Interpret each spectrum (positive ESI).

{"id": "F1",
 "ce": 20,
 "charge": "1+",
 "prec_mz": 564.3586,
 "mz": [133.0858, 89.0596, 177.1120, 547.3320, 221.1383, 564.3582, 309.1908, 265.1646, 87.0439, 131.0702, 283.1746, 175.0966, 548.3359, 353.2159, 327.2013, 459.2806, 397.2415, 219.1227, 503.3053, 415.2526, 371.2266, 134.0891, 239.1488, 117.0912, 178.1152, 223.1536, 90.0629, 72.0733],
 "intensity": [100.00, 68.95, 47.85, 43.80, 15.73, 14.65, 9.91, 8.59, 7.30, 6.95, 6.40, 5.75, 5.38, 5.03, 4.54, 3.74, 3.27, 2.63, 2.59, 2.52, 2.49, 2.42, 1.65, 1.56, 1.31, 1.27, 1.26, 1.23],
 "assignment": ["C6H13O3+", "C4H9O2+", "C8H17O4+", "C24H51O13+ (NH3 lost)", "C10H21O5+", "C24H54NO13+ (precursor)", "C14H29O7+", "C12H25O6+", "C4H7O2+", "C6H11O3+", "", "C8H15O4+", "", "", "", "", "", "", "C22H47O12+ (C2H7NO lost)", "", "", "", "", "C6H13O2+", "", "", "", ""]}
Call: C24H50O13, [M+NH4]+: dodecaethylene glycol or an isomer (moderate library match). OCCOCCOCCOCCOCCOCCOCCOCCOCCOCCOCCOCCO. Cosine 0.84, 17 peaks. It comes off at 633 s.

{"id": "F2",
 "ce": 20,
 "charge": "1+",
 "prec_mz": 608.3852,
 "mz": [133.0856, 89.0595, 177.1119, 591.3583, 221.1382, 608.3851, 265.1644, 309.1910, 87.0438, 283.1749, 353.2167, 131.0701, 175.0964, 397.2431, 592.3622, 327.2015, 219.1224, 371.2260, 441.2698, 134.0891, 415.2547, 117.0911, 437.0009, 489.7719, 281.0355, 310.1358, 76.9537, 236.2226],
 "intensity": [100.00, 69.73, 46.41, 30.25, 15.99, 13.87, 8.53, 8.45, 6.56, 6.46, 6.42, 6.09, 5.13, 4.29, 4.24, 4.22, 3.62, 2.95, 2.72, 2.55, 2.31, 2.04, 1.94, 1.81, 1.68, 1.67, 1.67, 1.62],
 "assignment": ["C6H13O3+", "C4H9O2+", "C8H17O4+", "", "C10H21O5+", "C26H58NO14+ (precursor)", "C12H25O6+", "C14H29O7+", "C4H7O2+", "", "", "", "", "", "", "", "C10H19O5+", "", "", "", "", "C6H13O2+", "", "", "", "", "", ""]}
Call: [M+NH4]+ of C26H54O14. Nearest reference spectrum HO-PEG13-OH, OCCOCCOCCOCCOCCOCCOCCOCCOCCOCCOCCOCCOCCO; the fit is partial, so an isomer is as likely. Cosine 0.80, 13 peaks. It comes off at 638 s.

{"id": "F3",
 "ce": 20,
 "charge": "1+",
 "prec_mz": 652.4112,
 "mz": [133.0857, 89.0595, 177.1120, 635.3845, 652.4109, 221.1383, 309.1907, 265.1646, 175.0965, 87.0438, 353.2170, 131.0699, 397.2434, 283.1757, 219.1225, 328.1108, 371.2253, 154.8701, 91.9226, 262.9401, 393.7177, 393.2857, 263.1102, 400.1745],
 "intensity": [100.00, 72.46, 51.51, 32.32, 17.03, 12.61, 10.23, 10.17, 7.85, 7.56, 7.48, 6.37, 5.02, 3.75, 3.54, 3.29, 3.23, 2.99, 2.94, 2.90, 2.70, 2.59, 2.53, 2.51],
 "assignment": ["C6H13O3+", "C4H9O2+", "C8H17O4+", "", "C28H62NO15+ (precursor)", "C10H21O5+", "", "", "C8H15O4+", "C4H7O2+", "C16H33O8+", "C6H11O3+", "", "", "", "", "", "", "", "", "", "", "", ""]}
Call: [M+NH4]+ of C28H58O15. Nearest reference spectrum HO-PEG14-OH, OCCOCCOCCOCCOCCOCCOCCOCCOCCOCCOCCOCCOCCOCCO; the fit is partial, so an isomer is as likely. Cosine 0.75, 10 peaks. It comes off at 643 s.

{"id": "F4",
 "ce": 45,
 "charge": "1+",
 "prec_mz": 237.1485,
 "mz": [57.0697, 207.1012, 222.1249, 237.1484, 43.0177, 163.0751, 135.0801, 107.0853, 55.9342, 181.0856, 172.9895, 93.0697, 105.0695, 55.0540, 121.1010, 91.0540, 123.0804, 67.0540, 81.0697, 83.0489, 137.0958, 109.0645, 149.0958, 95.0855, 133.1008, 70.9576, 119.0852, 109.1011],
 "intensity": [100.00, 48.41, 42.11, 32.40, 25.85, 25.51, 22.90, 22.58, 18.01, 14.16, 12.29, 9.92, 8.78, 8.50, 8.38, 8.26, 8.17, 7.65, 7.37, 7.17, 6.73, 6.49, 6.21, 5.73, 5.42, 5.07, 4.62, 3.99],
 "assignment": ["C4H9+ (C10H12O3 lost)", "C12H15O3+ (C2H6 lost)", "C13H18O3+•", "C14H21O3+ (precursor)", "C2H3O+ (C12H18O2 lost)", "C10H11O2+ (C4H10O lost)", "C9H11O+ (C5H10O2 lost)", "C8H11+ (C6H10O3 lost)", "", "C10H13O3+ (C4H8 lost)", "", "C7H9+ (C7H12O3 lost)", "C8H9+ (C6H12O3 lost)", "C4H7+ (C10H14O3 lost)", "C9H13+ (C5H8O3 lost)", "C7H7+ (C7H14O3 lost)", "C8H11O+ (C6H10O2 lost)", "C5H7+ (C9H14O3 lost)", "C6H9+ (C8H12O3 lost)", "C5H7O+ (C9H14O2 lost)", "C9H13O+ (C5H8O2 lost)", "C7H9O+ (C7H12O2 lost)", "C10H13O+ (C4H8O2 lost)", "C7H11+ (C7H10O3 lost)", "C10H13+ (C4H8O3 lost)", "", "C9H11+ (C5H10O3 lost)", ""]}
Call: C14H21O3+; most likely C14H20O3 as [M+H]+. No structure assigned. (p = 0.94). It comes off at 648 s.

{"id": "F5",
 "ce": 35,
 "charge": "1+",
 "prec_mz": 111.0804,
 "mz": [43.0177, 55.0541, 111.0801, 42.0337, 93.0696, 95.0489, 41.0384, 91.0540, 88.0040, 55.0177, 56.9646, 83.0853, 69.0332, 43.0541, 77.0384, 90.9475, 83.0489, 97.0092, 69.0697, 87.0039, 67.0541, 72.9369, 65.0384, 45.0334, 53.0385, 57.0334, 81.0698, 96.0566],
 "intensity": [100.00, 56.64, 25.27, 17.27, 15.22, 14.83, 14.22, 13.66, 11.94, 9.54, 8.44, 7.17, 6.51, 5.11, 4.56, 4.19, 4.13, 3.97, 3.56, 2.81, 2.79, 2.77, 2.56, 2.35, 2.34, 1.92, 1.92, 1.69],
 "assignment": ["C2H3O+ (C5H8 lost)", "C4H7+ (C3H4O lost)", "C7H11O+ (precursor)", "", "C7H9+ (H2O lost)", "C6H7O+ (CH4 lost)", "C3H5+ (C4H6O lost)", "", "", "C3H3O+ (C4H8 lost)", "", "C6H11+ (CO lost)", "C4H5O+ (C3H6 lost)", "C3H7+ (C4H4O lost)", "C6H5+ (CH6O lost)", "", "C5H7O+ (C2H4 lost)", "", "", "", "", "", "", "", "", "", "", ""]}
Call: C7H11O+; most likely C7H10O as [M+H]+. No structure assigned. (p = 0.90). It comes off at 648 s.

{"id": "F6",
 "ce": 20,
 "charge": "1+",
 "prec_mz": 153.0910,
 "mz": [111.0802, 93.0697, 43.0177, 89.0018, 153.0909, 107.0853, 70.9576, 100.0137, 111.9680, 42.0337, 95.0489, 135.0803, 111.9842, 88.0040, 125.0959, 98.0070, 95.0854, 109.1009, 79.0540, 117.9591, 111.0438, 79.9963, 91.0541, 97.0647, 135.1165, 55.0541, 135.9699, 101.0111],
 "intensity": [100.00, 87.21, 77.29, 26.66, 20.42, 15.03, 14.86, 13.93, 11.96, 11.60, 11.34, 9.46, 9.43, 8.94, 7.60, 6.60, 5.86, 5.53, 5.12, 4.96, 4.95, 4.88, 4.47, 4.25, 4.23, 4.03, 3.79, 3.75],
 "assignment": ["C7H11O+ (C2H2O lost)", "C7H9+ (C2H4O2 lost)", "C2H3O+ (C7H10O lost)", "", "C9H13O2+ (precursor)", "C8H11+ (CH2O2 lost)", "", "", "", "", "C6H7O+ (C3H6O lost)", "C9H11O+ (H2O lost)", "", "", "C8H13O+ (CO lost)", "", "C7H11+ (C2H2O2 lost)", "C8H13+ (CO2 lost)", "C6H7+ (C3H6O2 lost)", "", "C6H7O2+ (C3H6 lost)", "", "C7H7+ (C2H6O2 lost)", "C6H9O+ (C3H4O lost)", "", "C4H7+ (C5H6O2 lost)", "", ""]}
Call: Composition C9H13O2+; not identified further. (p = 0.93). It comes off at 653 s.

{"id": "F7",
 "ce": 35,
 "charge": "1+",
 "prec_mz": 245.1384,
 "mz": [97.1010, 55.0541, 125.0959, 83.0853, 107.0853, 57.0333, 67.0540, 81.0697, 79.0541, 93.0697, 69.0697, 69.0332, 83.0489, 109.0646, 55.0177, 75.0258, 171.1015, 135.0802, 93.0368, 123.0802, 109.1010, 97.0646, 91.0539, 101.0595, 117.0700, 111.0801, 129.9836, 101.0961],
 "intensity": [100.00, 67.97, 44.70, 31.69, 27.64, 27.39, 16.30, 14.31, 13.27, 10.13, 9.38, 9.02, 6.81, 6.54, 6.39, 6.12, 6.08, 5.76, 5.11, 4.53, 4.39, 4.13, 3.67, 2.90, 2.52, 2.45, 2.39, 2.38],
 "assignment": ["C7H13+ (C5H8O5 lost)", "C4H7+ (C8H14O5 lost)", "C8H13O+ (C4H8O4 lost)", "C6H11+ (C6H10O5 lost)", "C8H11+ (C4H10O5 lost)", "C3H5O+ (C9H16O4 lost)", "C5H7+ (C7H14O5 lost)", "C6H9+ (C6H12O5 lost)", "C6H7+ (C6H14O5 lost)", "C7H9+ (C5H12O5 lost)", "C5H9+ (C7H12O5 lost)", "C4H5O+ (C8H16O4 lost)", "C5H7O+ (C7H14O4 lost)", "C7H9O+ (C5H12O4 lost)", "C3H3O+ (C9H18O4 lost)", "", "C9H15O3+ (C3H6O2 lost)", "C9H11O+ (C3H10O4 lost)", "", "C8H11O+ (C4H10O4 lost)", "C8H13+ (C4H8O5 lost)", "C6H9O+ (C6H12O4 lost)", "", "", "", "", "", ""]}
Call: C12H21O5+; most likely C12H20O5 as [M+H]+. No structure assigned. (p = 0.72). It comes off at 656 s.

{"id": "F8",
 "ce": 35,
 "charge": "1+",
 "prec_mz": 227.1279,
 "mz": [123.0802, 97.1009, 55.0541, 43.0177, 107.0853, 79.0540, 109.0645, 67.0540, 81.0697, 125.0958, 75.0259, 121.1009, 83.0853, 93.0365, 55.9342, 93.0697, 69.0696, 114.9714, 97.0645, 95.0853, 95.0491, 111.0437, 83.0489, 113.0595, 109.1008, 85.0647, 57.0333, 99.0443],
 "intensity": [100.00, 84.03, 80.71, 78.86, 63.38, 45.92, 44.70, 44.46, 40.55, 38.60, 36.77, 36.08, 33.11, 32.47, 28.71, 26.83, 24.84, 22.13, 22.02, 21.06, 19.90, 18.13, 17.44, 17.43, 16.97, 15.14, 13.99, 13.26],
 "assignment": ["C8H11O+ (C4H8O3 lost)", "C7H13+ (C5H6O4 lost)", "C4H7+ (C8H12O4 lost)", "C2H3O+ (C10H16O3 lost)", "C8H11+ (C4H8O4 lost)", "C6H7+ (C6H12O4 lost)", "C7H9O+ (C5H10O3 lost)", "C5H7+ (C7H12O4 lost)", "C6H9+ (C6H10O4 lost)", "C8H13O+ (C4H6O3 lost)", "", "C9H13+ (C3H6O4 lost)", "C6H11+ (C6H8O4 lost)", "", "", "C7H9+ (C5H10O4 lost)", "C5H9+ (C7H10O4 lost)", "", "C6H9O+ (C6H10O3 lost)", "C7H11+ (C5H8O4 lost)", "C6H7O+ (C6H12O3 lost)", "C6H7O2+ (C6H12O2 lost)", "C5H7O+ (C7H12O3 lost)", "C6H9O2+ (C6H10O2 lost)", "C8H13+ (C4H6O4 lost)", "C5H9O+ (C7H10O3 lost)", "C3H5O+ (C9H14O3 lost)", "C5H7O2+ (C7H12O2 lost)"]}
Call: C12H19O4+; most likely C12H18O4 as [M+H]+. No structure assigned. (p = 0.92). It comes off at 658 s.
Structure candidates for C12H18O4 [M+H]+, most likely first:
- (5-acetyloxy-2,5-dimethylhex-3-yn-2-yl) acetate, CC(=O)OC(C)(C)C#CC(C)(C)OC(C)=O, p=0.07
- Pesthetoxin, CCCCCCC1OC(=O)C(C(C)=O)=C1O, p=0.07
- 3,4-diacetyl-3,4-dimethylhexane-2,5-dione, CC(=O)C(C)(C(C)=O)C(C)(C(C)=O)C(C)=O, p=0.05
- CC(=O)OC(CC1C(C=O)C1(C)C)C(C)=O, p=0.03
- not listed, p=0.78

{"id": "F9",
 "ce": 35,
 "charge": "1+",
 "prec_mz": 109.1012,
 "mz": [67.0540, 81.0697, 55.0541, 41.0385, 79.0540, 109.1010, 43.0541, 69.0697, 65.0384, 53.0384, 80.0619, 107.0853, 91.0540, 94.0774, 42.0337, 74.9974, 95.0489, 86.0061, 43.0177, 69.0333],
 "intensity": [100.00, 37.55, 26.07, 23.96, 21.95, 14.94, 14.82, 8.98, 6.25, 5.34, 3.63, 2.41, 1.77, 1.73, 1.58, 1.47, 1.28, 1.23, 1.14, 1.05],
 "assignment": ["C5H7+ (C3H6 lost)", "C6H9+ (C2H4 lost)", "C4H7+ (C4H6 lost)", "C3H5+ (C5H8 lost)", "C6H7+ (C2H6 lost)", "C8H13+ (precursor)", "C3H7+ (C5H6 lost)", "C5H9+ (C3H4 lost)", "C5H5+ (C3H8 lost)", "C4H5+ (C4H8 lost)", "", "", "", "", "", "", "", "", "", ""]}
Call: Composition C8H13+; not identified further. (p = 0.99). It comes off at 663 s.

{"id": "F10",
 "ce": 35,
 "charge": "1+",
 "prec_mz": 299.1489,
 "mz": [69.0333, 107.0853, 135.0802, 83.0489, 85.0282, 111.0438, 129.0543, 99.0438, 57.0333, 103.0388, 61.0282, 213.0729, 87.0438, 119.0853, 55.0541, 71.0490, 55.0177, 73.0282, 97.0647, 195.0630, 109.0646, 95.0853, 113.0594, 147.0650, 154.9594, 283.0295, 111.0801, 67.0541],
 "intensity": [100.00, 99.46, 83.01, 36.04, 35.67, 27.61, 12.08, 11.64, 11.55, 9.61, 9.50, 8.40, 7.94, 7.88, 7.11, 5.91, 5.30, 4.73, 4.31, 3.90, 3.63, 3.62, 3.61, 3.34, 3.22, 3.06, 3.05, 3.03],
 "assignment": ["C4H5O+", "C8H11+ (C7H12O6 lost)", "C9H11O+ (C6H12O5 lost)", "C5H7O+", "C4H5O2+", "C6H7O2+ (C9H16O4 lost)", "C6H9O3+ (C9H14O3 lost)", "C5H7O2+", "C3H5O+", "C4H7O3+ (C11H16O3 lost)", "C2H5O2+", "", "C4H7O2+", "C9H11+ (C6H12O6 lost)", "C4H7+", "C4H7O+", "C3H3O+", "C3H5O2+", "C6H9O+", "", "", "", "", "", "", "", "", ""]}
Call: C15H23O6+; most likely C15H22O6 as [M+H]+. No structure assigned. (p = 0.97). It comes off at 665 s.
Structure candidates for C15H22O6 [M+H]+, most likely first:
- Cc1ccc(C2OCC(O)C(C(O)C(O)CO)O2)cc1C, p=0.14
- Cc1ccc(C2OC(CO)C(O)C(C(O)CO)O2)cc1C, p=0.11
- Cc1ccc(C2OCC(O)C(C(O)C(O)CO)O2)c(C)c1, p=0.05
- not listed, p=0.70

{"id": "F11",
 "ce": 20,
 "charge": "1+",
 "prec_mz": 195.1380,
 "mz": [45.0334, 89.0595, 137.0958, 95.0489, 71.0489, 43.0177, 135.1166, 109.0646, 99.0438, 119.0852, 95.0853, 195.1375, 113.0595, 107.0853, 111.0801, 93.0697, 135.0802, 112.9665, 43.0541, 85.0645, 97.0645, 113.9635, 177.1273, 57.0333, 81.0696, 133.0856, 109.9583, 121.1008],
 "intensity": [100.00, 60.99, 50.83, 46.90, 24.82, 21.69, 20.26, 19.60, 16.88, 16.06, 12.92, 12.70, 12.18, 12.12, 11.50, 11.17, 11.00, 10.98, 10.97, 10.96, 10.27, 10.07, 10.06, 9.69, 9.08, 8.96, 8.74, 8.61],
 "assignment": ["C2H5O+ (C10H14O lost)", "", "C9H13O+ (C3H6O lost)", "C6H7O+ (C6H12O lost)", "C4H7O+ (C8H12O lost)", "C2H3O+ (C10H16O lost)", "C10H15+ (C2H4O2 lost)", "C7H9O+ (C5H10O lost)", "C5H7O2+ (C7H12 lost)", "C9H11+ (C3H8O2 lost)", "C7H11+ (C5H8O2 lost)", "C12H19O2+ (precursor)", "C6H9O2+ (C6H10 lost)", "C8H11+ (C4H8O2 lost)", "C7H11O+ (C5H8O lost)", "C7H9+ (C5H10O2 lost)", "C9H11O+ (C3H8O lost)", "", "C3H7+ (C9H12O2 lost)", "C5H9O+ (C7H10O lost)", "C6H9O+ (C6H10O lost)", "", "C12H17O+ (H2O lost)", "C3H5O+ (C9H14O lost)", "C6H9+ (C6H10O2 lost)", "", "", "C9H13+ (C3H6O2 lost)"]}
Call: Composition C12H19O2+; not identified further. (p = 1.00). It comes off at 665 s.

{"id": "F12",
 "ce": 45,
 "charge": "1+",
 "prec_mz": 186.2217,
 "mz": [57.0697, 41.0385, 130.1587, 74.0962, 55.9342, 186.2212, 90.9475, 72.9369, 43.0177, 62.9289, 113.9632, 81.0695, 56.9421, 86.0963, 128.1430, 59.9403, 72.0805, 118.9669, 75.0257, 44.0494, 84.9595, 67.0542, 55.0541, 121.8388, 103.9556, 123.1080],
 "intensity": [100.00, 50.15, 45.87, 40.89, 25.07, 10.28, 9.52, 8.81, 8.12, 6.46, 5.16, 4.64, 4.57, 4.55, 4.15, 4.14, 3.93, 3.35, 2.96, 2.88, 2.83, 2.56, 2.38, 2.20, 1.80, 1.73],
 "assignment": ["C4H9+ (C8H19N lost)", "C3H5+ (C9H23N lost)", "C8H20N+ (C4H8 lost)", "C4H12N+ (C8H16 lost)", "", "C12H28N+ (precursor)", "", "", "", "", "", "", "", "C5H12N+ (C7H16 lost)", "C8H18N+ (C4H10 lost)", "", "", "", "", "", "", "", "", "", "", ""]}
Call: Composition C12H28N+; not identified further. Class: Organonitrogen compounds. (p = 1.00). It comes off at 667 s.

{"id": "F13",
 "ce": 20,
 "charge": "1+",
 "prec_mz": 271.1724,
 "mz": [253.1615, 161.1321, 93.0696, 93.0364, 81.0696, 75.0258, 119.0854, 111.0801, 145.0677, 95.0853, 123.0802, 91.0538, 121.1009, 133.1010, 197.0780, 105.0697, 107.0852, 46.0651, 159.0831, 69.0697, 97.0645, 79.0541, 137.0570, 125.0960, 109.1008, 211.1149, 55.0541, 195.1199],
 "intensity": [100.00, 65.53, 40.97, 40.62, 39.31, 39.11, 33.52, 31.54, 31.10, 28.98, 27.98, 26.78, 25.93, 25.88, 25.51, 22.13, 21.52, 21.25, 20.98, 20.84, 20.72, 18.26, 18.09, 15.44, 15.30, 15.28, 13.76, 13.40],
 "assignment": ["C15H25OS+ (H2O lost)", "C12H17+ (C3H10O2S lost)", "C7H9+ (C8H18O2S lost)", "C3H9OS+ (C12H18O lost)", "C6H9+ (C9H18O2S lost)", "C3H7S+ (C12H20O2 lost)", "C9H11+ (C6H16O2S lost)", "C7H11O+ (C8H16OS lost)", "C7H13OS+ (C8H14O lost)", "C7H11+ (C8H16O2S lost)", "C8H11O+ (C7H16OS lost)", "C7H7+ (C8H20O2S lost)", "C9H13+ (C6H14O2S lost)", "C10H13+ (C5H14O2S lost)", "", "C8H9+ (C7H18O2S lost)", "C8H11+ (C7H16O2S lost)", "", "C8H15OS+ (C7H12O lost)", "C5H9+", "C6H9O+ (C9H18OS lost)", "C6H7+ (C9H20O2S lost)", "", "C8H13O+ (C7H14OS lost)", "C8H13+ (C7H14O2S lost)", "C12H19OS+ (C3H8O lost)", "C4H7+", "C12H19S+ (C3H8O2 lost)"]}
Call: The ion is best explained as C15H27O2S+. It comes off at 668 s.

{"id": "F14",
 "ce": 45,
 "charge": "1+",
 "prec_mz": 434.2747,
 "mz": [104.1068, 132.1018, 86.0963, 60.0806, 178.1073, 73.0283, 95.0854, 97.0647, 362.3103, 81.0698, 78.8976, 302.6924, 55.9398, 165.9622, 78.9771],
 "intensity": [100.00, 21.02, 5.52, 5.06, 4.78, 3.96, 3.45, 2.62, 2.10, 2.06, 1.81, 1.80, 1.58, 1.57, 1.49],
 "assignment": ["", "", "", "", "C7H16NO4+", "", "", "", "", "", "", "", "", "", ""]}
Call: Level 4: C21H40NO8+. It comes off at 672 s.

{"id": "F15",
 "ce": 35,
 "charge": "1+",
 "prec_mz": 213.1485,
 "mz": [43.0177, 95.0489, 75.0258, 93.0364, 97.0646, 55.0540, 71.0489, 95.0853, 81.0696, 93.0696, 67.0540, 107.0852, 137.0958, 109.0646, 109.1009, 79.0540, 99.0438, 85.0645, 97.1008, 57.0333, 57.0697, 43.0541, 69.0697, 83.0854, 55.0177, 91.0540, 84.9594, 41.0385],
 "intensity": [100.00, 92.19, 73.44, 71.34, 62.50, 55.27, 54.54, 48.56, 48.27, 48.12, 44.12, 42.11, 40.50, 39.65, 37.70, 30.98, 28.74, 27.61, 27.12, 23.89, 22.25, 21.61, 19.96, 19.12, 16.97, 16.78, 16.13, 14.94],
 "assignment": ["C2H3O+ (C10H18O2 lost)", "C6H7O+ (C6H14O2 lost)", "", "", "C6H9O+ (C6H12O2 lost)", "C4H7+ (C8H14O3 lost)", "C4H7O+ (C8H14O2 lost)", "C7H11+ (C5H10O3 lost)", "C6H9+ (C6H12O3 lost)", "C7H9+ (C5H12O3 lost)", "C5H7+ (C7H14O3 lost)", "C8H11+ (C4H10O3 lost)", "C9H13O+ (C3H8O2 lost)", "C7H9O+ (C5H12O2 lost)", "C8H13+ (C4H8O3 lost)", "C6H7+ (C6H14O3 lost)", "C5H7O2+ (C7H14O lost)", "C5H9O+ (C7H12O2 lost)", "C7H13+ (C5H8O3 lost)", "C3H5O+ (C9H16O2 lost)", "C4H9+ (C8H12O3 lost)", "C3H7+ (C9H14O3 lost)", "C5H9+ (C7H12O3 lost)", "C6H11+ (C6H10O3 lost)", "C3H3O+ (C9H18O2 lost)", "C7H7+ (C5H14O3 lost)", "", "C3H5+ (C9H16O3 lost)"]}
Call: C12H21O3+; most likely C12H20O3 as [M+H]+. No structure assigned. (p = 0.90). It comes off at 680 s.

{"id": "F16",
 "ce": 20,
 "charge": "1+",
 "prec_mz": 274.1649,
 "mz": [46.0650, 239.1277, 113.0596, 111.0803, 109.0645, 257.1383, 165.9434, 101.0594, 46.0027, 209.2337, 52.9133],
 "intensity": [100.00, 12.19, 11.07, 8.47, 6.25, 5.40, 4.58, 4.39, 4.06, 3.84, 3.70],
 "assignment": ["", "C13H19O4+ (H2O + NH3 lost)", "C6H9O2+ (C7H15NO3 lost)", "C7H11O+ (C6H13NO4 lost)", "C7H9O+ (C6H15NO4 lost)", "C13H21O5+ (NH3 lost)", "", "C5H9O2+ (C8H15NO3 lost)", "", "", ""]}
Call: Composition C13H24NO5+; not identified further. (p = 0.94). It comes off at 684 s.

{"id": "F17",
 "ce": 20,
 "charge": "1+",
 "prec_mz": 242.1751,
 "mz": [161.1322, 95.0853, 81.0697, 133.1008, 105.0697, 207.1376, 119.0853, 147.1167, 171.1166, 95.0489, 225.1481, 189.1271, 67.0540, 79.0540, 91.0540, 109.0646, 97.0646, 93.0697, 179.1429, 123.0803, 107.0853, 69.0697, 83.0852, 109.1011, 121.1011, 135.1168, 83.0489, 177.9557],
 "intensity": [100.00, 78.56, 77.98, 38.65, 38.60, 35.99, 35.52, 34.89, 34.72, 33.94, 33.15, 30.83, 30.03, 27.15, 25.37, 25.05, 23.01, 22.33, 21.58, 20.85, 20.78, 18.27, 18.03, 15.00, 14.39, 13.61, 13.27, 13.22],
 "assignment": ["C12H17+ (CH7NO3 lost)", "C7H11+ (C6H13NO3 lost)", "C6H9+ (C7H15NO3 lost)", "C10H13+ (C3H11NO3 lost)", "C8H9+ (C5H15NO3 lost)", "C13H19O2+ (H2O + NH3 lost)", "C9H11+ (C4H13NO3 lost)", "C11H15+ (C2H9NO3 lost)", "C13H15+ (H9NO3 lost)", "C6H7O+ (C7H17NO2 lost)", "C13H21O3+ (NH3 lost)", "C13H17O+ (2 H2O + NH3 lost)", "C5H7+ (C8H17NO3 lost)", "C6H7+ (C7H17NO3 lost)", "C7H7+ (C6H17NO3 lost)", "C7H9O+ (C6H15NO2 lost)", "C6H9O+ (C7H15NO2 lost)", "C7H9+ (C6H15NO3 lost)", "C12H19O+ (CH5NO2 lost)", "C8H11O+ (C5H13NO2 lost)", "C8H11+ (C5H13NO3 lost)", "C5H9+ (C8H15NO3 lost)", "C6H11+ (C7H13NO3 lost)", "C8H13+ (C5H11NO3 lost)", "C9H13+ (C4H11NO3 lost)", "C10H15+ (C3H9NO3 lost)", "C5H7O+ (C8H17NO2 lost)", ""]}
Call: Composition C13H24NO3+; not identified further. (p = 0.99). It comes off at 685 s.

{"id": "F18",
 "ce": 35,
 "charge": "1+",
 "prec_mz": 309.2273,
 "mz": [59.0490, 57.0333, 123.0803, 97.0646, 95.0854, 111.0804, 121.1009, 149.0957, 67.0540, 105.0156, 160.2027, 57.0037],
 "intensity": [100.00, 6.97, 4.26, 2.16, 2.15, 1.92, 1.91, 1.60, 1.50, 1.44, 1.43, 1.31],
 "assignment": ["C3H7O+", "C3H5O+", "C8H11O+ (C7H22O5 lost)", "", "", "", "", "", "", "", "", ""]}
Call: C15H33O6+; most likely C15H32O6 as [M+H]+. No structure assigned. Class: Organooxygen compounds. (p = 0.94). It comes off at 687 s.

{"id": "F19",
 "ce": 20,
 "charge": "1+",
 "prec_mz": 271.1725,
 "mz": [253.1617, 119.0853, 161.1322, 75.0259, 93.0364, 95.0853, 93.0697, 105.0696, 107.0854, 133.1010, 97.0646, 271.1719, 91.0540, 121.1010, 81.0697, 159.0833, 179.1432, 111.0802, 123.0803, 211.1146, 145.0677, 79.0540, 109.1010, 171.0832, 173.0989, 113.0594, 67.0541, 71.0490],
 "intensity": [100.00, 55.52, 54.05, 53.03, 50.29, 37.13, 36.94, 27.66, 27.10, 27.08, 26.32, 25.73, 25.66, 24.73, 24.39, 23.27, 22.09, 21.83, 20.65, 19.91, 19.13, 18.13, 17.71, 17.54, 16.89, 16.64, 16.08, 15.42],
 "assignment": ["C15H25OS+ (H2O lost)", "C9H11+ (C6H16O2S lost)", "C12H17+ (C3H10O2S lost)", "C3H7S+ (C12H20O2 lost)", "C3H9OS+ (C12H18O lost)", "C7H11+ (C8H16O2S lost)", "C7H9+ (C8H18O2S lost)", "C8H9+ (C7H18O2S lost)", "C8H11+ (C7H16O2S lost)", "C10H13+ (C5H14O2S lost)", "C6H9O+ (C9H18OS lost)", "C15H27O2S+ (precursor)", "C7H7+ (C8H20O2S lost)", "C9H13+ (C6H14O2S lost)", "C6H9+ (C9H18O2S lost)", "C8H15OS+ (C7H12O lost)", "C12H19O+ (C3H8OS lost)", "C7H11O+ (C8H16OS lost)", "C8H11O+ (C7H16OS lost)", "C12H19OS+ (C3H8O lost)", "C7H13OS+ (C8H14O lost)", "C6H7+ (C9H20O2S lost)", "C8H13+ (C7H14O2S lost)", "C9H15OS+ (C6H12O lost)", "C9H17OS+ (C6H10O lost)", "C6H9O2+ (C9H18S lost)", "C5H7+", "C4H7O+"]}
Call: Precursor ion composition C15H27O2S+; no structure assigned. It comes off at 688 s.

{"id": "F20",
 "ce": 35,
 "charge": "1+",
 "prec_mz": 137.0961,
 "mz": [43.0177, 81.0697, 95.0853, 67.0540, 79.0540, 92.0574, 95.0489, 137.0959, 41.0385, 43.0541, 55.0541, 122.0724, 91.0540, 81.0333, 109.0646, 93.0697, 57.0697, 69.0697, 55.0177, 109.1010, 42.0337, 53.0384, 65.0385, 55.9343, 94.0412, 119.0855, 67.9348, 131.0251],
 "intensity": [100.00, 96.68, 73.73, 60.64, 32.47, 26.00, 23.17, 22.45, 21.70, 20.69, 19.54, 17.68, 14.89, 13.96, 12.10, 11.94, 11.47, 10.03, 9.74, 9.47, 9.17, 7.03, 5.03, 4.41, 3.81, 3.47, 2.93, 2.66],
 "assignment": ["C2H3O+ (C7H10 lost)", "C6H9+ (C3H4O lost)", "C7H11+ (C2H2O lost)", "C5H7+ (C4H6O lost)", "C6H7+ (C3H6O lost)", "", "C6H7O+ (C3H6 lost)", "C9H13O+ (precursor)", "C3H5+ (C6H8O lost)", "C3H7+ (C6H6O lost)", "C4H7+ (C5H6O lost)", "C8H10O+•", "C7H7+ (C2H6O lost)", "C5H5O+ (C4H8 lost)", "C7H9O+ (C2H4 lost)", "C7H9+ (C2H4O lost)", "C4H9+ (C5H4O lost)", "C5H9+ (C4H4O lost)", "C3H3O+ (C6H10 lost)", "C8H13+ (CO lost)", "", "C4H5+ (C5H8O lost)", "C5H5+ (C4H8O lost)", "", "", "", "", ""]}
Call: Composition C9H13O+; not identified further. (p = 1.00). It comes off at 689 s.

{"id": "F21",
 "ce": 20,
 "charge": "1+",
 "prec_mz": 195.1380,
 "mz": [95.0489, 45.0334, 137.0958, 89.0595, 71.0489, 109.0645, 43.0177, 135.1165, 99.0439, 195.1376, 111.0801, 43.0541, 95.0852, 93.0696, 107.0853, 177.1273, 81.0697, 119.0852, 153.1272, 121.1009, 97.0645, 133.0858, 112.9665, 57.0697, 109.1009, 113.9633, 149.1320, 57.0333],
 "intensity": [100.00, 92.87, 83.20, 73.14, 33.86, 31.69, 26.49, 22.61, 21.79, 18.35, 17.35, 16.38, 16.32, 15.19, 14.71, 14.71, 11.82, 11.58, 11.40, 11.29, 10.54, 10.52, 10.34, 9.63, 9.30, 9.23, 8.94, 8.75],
 "assignment": ["C6H7O+ (C6H12O lost)", "C2H5O+ (C10H14O lost)", "C9H13O+ (C3H6O lost)", "", "C4H7O+ (C8H12O lost)", "C7H9O+ (C5H10O lost)", "C2H3O+ (C10H16O lost)", "C10H15+ (C2H4O2 lost)", "C5H7O2+ (C7H12 lost)", "C12H19O2+ (precursor)", "C7H11O+ (C5H8O lost)", "C3H7+ (C9H12O2 lost)", "C7H11+ (C5H8O2 lost)", "C7H9+ (C5H10O2 lost)", "C8H11+ (C4H8O2 lost)", "C12H17O+ (H2O lost)", "C6H9+ (C6H10O2 lost)", "C9H11+ (C3H8O2 lost)", "C10H17O+ (C2H2O lost)", "C9H13+ (C3H6O2 lost)", "C6H9O+ (C6H10O lost)", "", "", "C4H9+ (C8H10O2 lost)", "C8H13+ (C4H6O2 lost)", "", "C11H17+ (CH2O2 lost)", "C3H5O+ (C9H14O lost)"]}
Call: C12H19O2+; most likely C12H18O2 as [M+H]+. No structure assigned. (p = 0.91). It comes off at 694 s.

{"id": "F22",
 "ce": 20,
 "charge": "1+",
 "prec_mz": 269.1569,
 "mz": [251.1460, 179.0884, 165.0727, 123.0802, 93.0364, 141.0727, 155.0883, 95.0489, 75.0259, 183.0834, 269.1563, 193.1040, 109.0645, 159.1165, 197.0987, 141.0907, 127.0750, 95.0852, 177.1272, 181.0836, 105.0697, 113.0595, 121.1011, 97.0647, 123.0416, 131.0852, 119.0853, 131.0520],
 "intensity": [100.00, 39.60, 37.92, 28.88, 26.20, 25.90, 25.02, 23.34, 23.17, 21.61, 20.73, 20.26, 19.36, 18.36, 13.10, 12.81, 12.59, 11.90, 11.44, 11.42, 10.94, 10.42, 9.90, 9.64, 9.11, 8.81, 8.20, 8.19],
 "assignment": ["C15H23OS+ (H2O lost)", "C11H15S+ (C4H10O2 lost)", "C10H13S+ (C5H12O2 lost)", "C8H11O+ (C7H14OS lost)", "C3H9OS+ (C12H16O lost)", "C8H13S+ (C7H12O2 lost)", "C9H15S+ (C6H10O2 lost)", "C6H7O+ (C9H18OS lost)", "C3H7S+ (C12H18O2 lost)", "C10H15OS+ (C5H10O lost)", "C15H25O2S+ (precursor)", "C12H17S+ (C3H8O2 lost)", "C7H9O+ (C8H16OS lost)", "C12H15+ (C3H10O2S lost)", "C11H17OS+ (C4H8O lost)", "C8H13O2+ (C7H12S lost)", "C7H11O2+ (C8H14S lost)", "C7H11+ (C8H14O2S lost)", "C12H17O+ (C3H8OS lost)", "", "C8H9+ (C7H16O2S lost)", "C6H9O2+ (C9H16S lost)", "C9H13+ (C6H12O2S lost)", "C6H9O+ (C9H16OS lost)", "", "C10H11+ (C5H14O2S lost)", "C9H11+ (C6H14O2S lost)", "C6H11OS+ (C9H14O lost)"]}
Call: Formula only (level 4): ion C15H25O2S+; adduct uncertain. It comes off at 697 s.

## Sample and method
Sample origin: Homo sapiens
MS platform: Thermo Orbitrap Fusion Lumos Tribrid
Method: reversed-phase positive mode
Material: CAR-T cells
Health: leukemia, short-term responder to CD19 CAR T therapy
Treatment: rapamycin (mTOR inhibitor)
This injection: outcome: Short term responders
Data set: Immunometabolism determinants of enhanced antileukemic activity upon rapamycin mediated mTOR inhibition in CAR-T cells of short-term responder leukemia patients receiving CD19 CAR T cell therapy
